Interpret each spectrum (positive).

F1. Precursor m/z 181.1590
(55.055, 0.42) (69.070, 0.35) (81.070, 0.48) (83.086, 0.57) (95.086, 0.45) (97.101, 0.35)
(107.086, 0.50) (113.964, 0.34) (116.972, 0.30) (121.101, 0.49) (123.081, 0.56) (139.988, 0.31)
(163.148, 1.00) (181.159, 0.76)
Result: Level 4: C12H21O+. tR 7.4 min.

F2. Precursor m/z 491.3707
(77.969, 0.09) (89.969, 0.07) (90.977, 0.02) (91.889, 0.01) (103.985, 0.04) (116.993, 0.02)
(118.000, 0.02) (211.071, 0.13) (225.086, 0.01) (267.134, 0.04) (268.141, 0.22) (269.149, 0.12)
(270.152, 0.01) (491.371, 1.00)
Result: No confident match or formula. tR 6.9 min.

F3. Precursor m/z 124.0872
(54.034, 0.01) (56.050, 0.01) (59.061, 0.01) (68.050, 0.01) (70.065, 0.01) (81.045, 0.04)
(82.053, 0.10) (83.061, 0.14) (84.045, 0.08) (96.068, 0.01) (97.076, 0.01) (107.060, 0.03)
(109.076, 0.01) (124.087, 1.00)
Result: Peaks explained: 107.060 C6H7N2+, 83.061 C4H7N2+, 81.045 C4H5N2+, 68.050 C4H6N+. Composition C6H10N3+; not identified further. Estimated probability 1.00. tR 7.1 min.

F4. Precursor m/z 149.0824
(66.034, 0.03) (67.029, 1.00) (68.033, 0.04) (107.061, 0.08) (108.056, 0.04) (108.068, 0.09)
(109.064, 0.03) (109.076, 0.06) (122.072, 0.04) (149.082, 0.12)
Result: Fragment formulas: 107.061 C6H7N2+, 67.029 C3H3N2+. Composition C7H9N4+; not identified further. Estimated probability 1.00. tR 7.5 min.

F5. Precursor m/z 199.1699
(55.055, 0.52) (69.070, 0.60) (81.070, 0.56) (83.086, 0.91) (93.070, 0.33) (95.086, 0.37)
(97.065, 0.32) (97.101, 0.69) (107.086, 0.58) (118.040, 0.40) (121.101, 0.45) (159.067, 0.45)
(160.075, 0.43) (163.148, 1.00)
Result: Main product ions: 163.148 C12H19+, 97.101 C7H13+, 83.086 C6H11+. Composition C12H23O2+; not identified further. Estimated probability 1.00. tR 7.4 min.

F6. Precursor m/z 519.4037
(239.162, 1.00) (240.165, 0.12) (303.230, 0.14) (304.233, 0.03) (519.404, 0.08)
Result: Unassigned. tR 7.3 min.

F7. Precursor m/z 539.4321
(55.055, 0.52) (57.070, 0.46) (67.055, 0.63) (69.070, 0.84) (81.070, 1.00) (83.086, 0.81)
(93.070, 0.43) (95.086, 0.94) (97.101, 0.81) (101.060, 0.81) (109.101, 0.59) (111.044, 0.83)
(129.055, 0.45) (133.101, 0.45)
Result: Best ion formula, uncertain: C32H59O6+. This ion alone may not settle the call. Estimated probability 0.62. tR 6.9 min.

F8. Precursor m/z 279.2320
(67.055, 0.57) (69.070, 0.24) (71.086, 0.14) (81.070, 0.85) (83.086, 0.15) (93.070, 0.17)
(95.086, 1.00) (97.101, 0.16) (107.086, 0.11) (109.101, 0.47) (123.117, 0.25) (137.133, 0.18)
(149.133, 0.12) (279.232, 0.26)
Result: Fragment formulas: 95.086 C7H11+, 81.070 C6H9+, 67.055 C5H7+. Composition C18H31O2+; not identified further. Class: Fatty Acyls. Estimated probability 1.00. tR 7.0 min.

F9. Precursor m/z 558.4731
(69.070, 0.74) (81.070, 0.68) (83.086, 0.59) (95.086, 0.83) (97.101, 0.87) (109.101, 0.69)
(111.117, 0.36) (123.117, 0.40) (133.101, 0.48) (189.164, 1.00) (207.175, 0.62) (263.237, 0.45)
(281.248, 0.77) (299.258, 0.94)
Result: Assigned ions: 299.258 C18H35O3+, 189.164 C14H21+. Likely formula C32H60O6 ([M+NH4]+, ion C32H64NO6+). Class: Fatty Acyls. Estimated probability 0.92. tR 7.0 min.

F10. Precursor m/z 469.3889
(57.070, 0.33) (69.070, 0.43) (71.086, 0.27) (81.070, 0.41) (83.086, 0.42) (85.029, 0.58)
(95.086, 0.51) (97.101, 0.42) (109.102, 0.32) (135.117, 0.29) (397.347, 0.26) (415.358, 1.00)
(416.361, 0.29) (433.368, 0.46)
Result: Assigned ions: 95.086 C7H11+, 85.029 C4H5O2+. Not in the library, but it fragments like MG 24:1 offset by +27.9949 = +CO. That gives C28H52O5 ([M+H]+). The scaffold is a hypothesis. tR 6.8 min.

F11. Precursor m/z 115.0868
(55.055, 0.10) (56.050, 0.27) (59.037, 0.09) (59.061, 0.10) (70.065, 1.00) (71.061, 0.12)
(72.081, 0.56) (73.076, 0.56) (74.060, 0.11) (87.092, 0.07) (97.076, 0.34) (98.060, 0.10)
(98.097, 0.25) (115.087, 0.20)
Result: Fragments: 97.076 C5H9N2+, 73.076 C3H9N2+, 72.081 C4H10N+, 71.061 C3H7N2+, 70.065 C4H8N+, 56.050 C3H6N+. Likely formula C5H10N2O ([M+H]+, ion C5H11N2O+). Estimated probability 0.91. tR 7.5 min.

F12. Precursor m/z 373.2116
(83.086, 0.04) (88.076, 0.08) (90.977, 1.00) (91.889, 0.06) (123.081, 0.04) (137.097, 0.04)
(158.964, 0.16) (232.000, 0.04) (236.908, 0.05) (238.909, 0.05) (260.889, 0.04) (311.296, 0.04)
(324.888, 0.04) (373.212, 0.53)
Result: Unknown. tR 6.5 min.

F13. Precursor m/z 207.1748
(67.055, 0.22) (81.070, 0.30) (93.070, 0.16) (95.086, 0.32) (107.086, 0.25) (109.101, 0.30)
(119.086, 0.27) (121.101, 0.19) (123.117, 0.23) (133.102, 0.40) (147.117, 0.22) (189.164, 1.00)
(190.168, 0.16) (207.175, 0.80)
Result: Peaks explained: 189.164 C14H21+, 133.102 C10H13+, 95.086 C7H11+. Composition C14H23O+; not identified further. Estimated probability 1.00. tR 7.0 min.

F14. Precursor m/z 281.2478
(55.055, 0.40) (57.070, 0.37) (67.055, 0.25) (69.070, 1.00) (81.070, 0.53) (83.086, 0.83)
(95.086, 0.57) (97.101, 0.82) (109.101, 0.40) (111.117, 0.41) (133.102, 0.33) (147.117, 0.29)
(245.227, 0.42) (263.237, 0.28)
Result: Main product ions: 97.101 C7H13+, 83.086 C6H11+, 69.070 C5H9+. Composition C18H33O2+; not identified further. Estimated probability 1.00. tR 6.6 min.

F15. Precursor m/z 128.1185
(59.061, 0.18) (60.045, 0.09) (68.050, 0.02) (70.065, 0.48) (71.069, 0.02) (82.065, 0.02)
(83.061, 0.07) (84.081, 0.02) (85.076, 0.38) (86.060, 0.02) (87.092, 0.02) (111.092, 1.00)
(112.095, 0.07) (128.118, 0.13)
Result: Fragments: 111.092 C6H11N2+, 85.076 C4H9N2+, 70.065 C4H8N+, 59.061 C2H7N2+. Composition C6H14N3+; not identified further. Estimated probability 1.00. tR 7.1 min.
Ranked candidates for C6H13N3 [M+H]+: 2-(2-methyl-4,5-dihydroimidazol-1-yl)ethanamine, CC1=NCCN1CCN (10%) | not listed (90%)

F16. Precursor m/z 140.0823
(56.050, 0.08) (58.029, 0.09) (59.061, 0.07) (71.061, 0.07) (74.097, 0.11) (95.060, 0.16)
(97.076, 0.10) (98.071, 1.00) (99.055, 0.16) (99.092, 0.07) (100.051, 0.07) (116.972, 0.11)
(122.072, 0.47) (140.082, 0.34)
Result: Fragments: 122.072 C6H8N3+, 99.055 C4H7N2O+, 98.071 C4H8N3+, 97.076 C5H9N2+, 95.060 C5H7N2+, 58.029 C2H4NO+. Likely formula C6H9N3O ([M+H]+, ion C6H10N3O+). Class: Organonitrogen compounds. Estimated probability 0.95. tR 7.3 min.

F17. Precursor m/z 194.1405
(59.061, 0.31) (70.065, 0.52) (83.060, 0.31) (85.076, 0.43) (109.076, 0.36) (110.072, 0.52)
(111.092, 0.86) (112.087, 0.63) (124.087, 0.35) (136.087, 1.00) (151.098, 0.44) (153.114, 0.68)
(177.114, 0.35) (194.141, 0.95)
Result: Composition C9H16N5+; not identified further. Estimated probability 0.99. tR 7.4 min.

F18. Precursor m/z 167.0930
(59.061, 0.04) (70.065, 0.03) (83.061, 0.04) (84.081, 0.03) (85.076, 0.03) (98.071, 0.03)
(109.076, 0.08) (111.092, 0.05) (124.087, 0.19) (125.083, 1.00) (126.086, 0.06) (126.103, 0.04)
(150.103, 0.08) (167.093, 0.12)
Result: Main product ions: 125.083 C5H9N4+, 124.087 C6H10N3+, 111.092 C6H11N2+, 109.076 C6H9N2+. Likely formula C7H10N4O ([M+H]+, ion C7H11N4O+). Class: Organonitrogen compounds. Estimated probability 0.95. tR 7.4 min.
Ranked candidates for C7H10N4O [M+H]+: CC(=O)Nc1nc(C)nc(C)n1 (in silico) (6%) | CC(=O)Nc1nnc(C)c(C)n1 (in silico) (5%) | N-[6-(methylamino)pyrimidin-4-yl]acetamide, CNc1cc(NC(C)=O)ncn1 (4%) | not listed (85%)

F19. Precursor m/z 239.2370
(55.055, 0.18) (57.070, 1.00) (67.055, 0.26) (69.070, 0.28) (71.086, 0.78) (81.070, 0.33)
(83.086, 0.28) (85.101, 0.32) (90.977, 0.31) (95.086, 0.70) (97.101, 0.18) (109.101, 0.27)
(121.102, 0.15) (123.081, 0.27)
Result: Fragment formulas: 71.086 C5H11+, 57.070 C4H9+. Composition C16H31O+; not identified further. Estimated probability 1.00. tR 6.9 min.

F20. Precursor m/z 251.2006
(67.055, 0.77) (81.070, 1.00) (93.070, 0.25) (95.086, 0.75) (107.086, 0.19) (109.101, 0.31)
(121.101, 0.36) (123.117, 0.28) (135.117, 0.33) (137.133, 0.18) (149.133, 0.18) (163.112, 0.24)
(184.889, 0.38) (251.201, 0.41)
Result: Assigned ions: 95.086 C7H11+, 81.070 C6H9+, 67.055 C5H7+. Composition C16H27O2+; not identified further. Class: Fatty Acyls. Estimated probability 1.00. tR 7.2 min.

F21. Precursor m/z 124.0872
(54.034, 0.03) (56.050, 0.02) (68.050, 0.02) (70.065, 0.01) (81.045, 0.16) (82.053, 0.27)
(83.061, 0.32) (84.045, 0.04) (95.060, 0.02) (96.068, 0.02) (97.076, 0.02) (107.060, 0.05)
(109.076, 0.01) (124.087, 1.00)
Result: Peaks explained: 107.060 C6H7N2+, 83.061 C4H7N2+, 81.045 C4H5N2+, 54.034 C3H4N+. Composition C6H10N3+; not identified further. Estimated probability 1.00. tR 7.4 min.

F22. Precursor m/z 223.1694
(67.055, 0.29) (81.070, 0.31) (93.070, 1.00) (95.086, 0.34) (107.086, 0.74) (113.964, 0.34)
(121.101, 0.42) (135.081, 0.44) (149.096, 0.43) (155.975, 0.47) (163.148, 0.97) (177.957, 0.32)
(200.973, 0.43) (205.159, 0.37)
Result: Fragments: 163.148 C12H19+, 149.096 C10H13O+, 135.081 C9H11O+, 121.101 C9H13+, 107.086 C8H11+, 93.070 C7H9+. Composition C14H23O2+; not identified further. Estimated probability 0.97. tR 6.8 min.

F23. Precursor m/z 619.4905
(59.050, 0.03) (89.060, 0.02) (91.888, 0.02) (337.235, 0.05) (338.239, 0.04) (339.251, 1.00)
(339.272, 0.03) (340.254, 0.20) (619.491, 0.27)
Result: Composition C36H68NaO6+; not identified further. This ion alone may not settle the call. Estimated probability 0.95. tR 7.5 min.

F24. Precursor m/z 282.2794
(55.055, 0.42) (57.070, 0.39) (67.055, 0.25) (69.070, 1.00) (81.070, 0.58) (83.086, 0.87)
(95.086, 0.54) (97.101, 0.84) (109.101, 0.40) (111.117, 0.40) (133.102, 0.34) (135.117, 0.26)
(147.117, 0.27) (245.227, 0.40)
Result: Composition C18H36NO+; not identified further. Estimated probability 1.00. tR 6.6 min.

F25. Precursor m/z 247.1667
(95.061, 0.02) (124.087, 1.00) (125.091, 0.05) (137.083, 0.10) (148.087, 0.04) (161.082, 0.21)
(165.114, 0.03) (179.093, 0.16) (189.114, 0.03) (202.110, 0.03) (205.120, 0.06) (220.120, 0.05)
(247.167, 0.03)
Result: Main product ions: 161.082 C8H9N4+, 124.087 C6H10N3+. Composition C12H19N6+; not identified further. Estimated probability 0.97. tR 7.5 min.

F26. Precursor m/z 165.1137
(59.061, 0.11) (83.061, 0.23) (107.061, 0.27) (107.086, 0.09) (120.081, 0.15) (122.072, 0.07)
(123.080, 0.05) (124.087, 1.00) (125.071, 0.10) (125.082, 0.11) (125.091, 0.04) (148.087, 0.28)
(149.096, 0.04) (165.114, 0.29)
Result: Main product ions: 148.087 C8H10N3+, 125.082 C5H9N4+, 124.087 C6H10N3+, 107.061 C6H7N2+, 83.061 C4H7N2+, 59.061 C2H7N2+. Composition C8H13N4+; not identified further. Estimated probability 1.00. tR 6.7 min.

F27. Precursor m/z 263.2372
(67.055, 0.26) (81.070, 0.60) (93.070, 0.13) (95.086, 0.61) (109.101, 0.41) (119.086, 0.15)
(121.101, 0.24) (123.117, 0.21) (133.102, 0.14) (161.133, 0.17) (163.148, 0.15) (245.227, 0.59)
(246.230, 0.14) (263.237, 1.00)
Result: Fragments: 245.227 C18H29+, 121.101 C9H13+, 109.101 C8H13+, 95.086 C7H11+, 81.070 C6H9+, 67.055 C5H7+. Composition C18H31O+; not identified further. Estimated probability 1.00. tR 6.6 min.

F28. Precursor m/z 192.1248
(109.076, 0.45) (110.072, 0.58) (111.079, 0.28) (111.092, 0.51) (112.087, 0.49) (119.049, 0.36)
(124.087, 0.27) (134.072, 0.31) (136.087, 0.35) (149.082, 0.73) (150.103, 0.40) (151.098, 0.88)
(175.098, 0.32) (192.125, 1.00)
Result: Main product ions: 151.098 C7H11N4+, 149.082 C7H9N4+. Composition C9H14N5+; not identified further. Estimated probability 0.96. tR 7.2 min.

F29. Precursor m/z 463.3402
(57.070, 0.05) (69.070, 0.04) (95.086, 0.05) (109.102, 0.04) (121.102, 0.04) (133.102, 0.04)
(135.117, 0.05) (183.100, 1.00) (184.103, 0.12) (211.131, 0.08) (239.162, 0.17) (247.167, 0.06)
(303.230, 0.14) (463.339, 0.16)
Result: Unknown. tR 6.6 min.

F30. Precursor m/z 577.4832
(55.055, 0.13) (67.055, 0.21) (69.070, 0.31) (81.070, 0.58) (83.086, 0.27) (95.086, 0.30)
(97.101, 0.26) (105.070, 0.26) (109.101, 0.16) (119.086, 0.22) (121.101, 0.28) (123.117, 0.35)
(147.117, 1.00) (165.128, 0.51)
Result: Fragment formulas: 165.128 C11H17O+, 147.117 C11H15+, 81.070 C6H9+. The ion is best explained as C36H65O5+. tR 7.0 min.

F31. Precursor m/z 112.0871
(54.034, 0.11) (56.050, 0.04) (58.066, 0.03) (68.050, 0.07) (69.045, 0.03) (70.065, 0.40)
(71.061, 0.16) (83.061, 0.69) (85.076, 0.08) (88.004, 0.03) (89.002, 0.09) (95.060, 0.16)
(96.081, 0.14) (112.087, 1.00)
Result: Fragment formulas: 95.060 C5H7N2+, 83.061 C4H7N2+, 70.065 C4H8N+. Composition C5H10N3+; not identified further. Estimated probability 1.00. tR 7.1 min.

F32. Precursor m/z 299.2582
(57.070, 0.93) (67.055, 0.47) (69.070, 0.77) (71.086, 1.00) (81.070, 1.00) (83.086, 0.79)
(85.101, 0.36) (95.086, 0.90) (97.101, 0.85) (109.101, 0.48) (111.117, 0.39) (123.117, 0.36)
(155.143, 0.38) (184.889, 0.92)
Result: Main product ions: 81.070 C6H9+, 71.086 C5H11+. Composition C18H35O3+; not identified further. Class: Fatty Acyls. Estimated probability 1.00. tR 7.0 min.

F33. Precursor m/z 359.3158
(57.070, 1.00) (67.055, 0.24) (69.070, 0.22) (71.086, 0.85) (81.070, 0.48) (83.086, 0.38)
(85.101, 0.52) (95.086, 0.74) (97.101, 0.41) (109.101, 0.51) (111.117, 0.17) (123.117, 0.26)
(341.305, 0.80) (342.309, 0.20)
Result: Fragment formulas: 341.305 C21H41O3+, 109.101 C8H13+, 95.086 C7H11+, 85.101 C6H13+, 71.086 C5H11+, 57.070 C4H9+. MG 18:0, C21H42O4, [M+H]+ (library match). tR 7.1 min.

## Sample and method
Sample origin: Homo sapiens
Instrument: Q Exactive
Study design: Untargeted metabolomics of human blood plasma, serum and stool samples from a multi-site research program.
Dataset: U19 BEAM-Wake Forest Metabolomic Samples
Tags: Serum, Plasma, Fecal
Accession: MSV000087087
